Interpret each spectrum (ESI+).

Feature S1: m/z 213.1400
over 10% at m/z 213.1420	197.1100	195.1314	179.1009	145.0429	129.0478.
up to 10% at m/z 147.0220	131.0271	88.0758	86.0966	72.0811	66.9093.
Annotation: Unassigned. Observed at 3.6 min.

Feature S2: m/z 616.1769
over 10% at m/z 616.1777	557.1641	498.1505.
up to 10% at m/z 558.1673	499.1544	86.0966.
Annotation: Not annotated. Observed at 5.4 min.

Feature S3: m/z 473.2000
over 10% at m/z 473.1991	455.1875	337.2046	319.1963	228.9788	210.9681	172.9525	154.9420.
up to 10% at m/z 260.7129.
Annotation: No confident match or formula. Observed at 5.9 min.

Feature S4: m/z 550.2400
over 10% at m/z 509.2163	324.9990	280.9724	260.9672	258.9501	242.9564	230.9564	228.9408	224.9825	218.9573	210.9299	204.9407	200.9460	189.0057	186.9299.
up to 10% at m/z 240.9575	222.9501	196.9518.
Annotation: Unknown. Observed at 8.4 min.

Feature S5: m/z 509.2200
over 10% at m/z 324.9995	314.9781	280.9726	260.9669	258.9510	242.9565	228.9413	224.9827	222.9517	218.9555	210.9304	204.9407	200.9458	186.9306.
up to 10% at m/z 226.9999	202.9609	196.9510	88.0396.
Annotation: Not annotated. Observed at 8.4 min.

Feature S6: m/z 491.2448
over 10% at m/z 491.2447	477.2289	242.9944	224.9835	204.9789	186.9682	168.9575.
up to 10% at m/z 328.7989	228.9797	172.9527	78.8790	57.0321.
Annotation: Unassigned. Observed at 8.4 min.

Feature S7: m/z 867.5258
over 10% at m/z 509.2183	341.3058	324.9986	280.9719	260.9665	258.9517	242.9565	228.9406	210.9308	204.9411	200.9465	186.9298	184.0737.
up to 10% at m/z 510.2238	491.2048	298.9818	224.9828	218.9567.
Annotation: Not annotated. Observed at 8.5 min.

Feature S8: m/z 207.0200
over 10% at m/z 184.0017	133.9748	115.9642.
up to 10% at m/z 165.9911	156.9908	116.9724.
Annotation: Not annotated. Observed at 8.6 min.

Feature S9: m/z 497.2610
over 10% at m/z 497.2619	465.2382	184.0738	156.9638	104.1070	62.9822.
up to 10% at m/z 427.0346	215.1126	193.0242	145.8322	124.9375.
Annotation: Unknown. Observed at 8.9 min.

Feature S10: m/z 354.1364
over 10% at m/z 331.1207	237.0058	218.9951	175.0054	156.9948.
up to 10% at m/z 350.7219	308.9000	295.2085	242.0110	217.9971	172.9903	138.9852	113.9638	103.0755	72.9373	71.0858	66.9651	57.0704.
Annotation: Unassigned. Observed at 9.0 min.

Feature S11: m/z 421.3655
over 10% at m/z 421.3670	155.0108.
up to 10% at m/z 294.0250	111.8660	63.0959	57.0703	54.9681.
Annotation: Not annotated. Observed at 9.4 min.

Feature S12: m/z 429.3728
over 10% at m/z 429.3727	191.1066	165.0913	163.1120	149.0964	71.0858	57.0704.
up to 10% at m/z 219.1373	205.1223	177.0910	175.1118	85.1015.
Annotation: Ion formula C29H49O2+; adduct and structure open. (p = 0.99). Observed at 9.8 min.
Fragment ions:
- 57.0704: C4H9+
- 71.0858: C5H11+
- 85.1015: C6H13+
- 149.0964: C10H13O+
- 163.1120: C11H15O+
- 165.0913: C10H13O2+
- 177.0910: C11H13O2+
- 191.1066: C12H15O2+
- 205.1223: C13H17O2+
- 429.3727: C29H49O2+ (precursor)

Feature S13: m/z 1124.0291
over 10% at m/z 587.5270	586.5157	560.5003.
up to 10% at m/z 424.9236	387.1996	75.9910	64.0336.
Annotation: Unknown. Observed at 10.5 min.

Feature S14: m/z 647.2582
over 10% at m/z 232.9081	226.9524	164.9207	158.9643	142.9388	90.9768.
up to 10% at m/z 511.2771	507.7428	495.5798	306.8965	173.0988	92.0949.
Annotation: Unknown. Observed at 11.8 min.

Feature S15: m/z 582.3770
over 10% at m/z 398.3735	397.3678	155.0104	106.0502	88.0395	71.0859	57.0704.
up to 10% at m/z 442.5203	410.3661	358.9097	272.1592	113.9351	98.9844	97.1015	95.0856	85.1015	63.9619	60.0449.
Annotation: Lipid LPS 22:0 (C28H56NO9P, [M+H]+); chains and positions are not fixed. (p = 0.91). Observed at 11.8 min.
Fragment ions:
- 57.0704: C4H9+
- 60.0449: C2H6NO+
- 71.0859: C5H11+
- 85.1015: C6H13+
- 88.0395: C3H6NO2+
- 95.0856: C7H11+
- 97.1015: C7H13+
- 98.9844: H4O4P+
- 106.0502: C3H8NO3+
- 155.0104: C3H8O5P+
- 397.3678: C25H49O3+ (C3H8NO6P lost)

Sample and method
Species: Mus musculus
Acquired on: Q Exactive
Preparation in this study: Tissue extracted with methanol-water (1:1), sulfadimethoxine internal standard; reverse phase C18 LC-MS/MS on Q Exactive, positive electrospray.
Run details: material: ileum; method: reverse phase C18, positive ESI, Q Exactive; extract: methanol-water (1:1)
Study: ABX 3D Mouse Plates 1-16
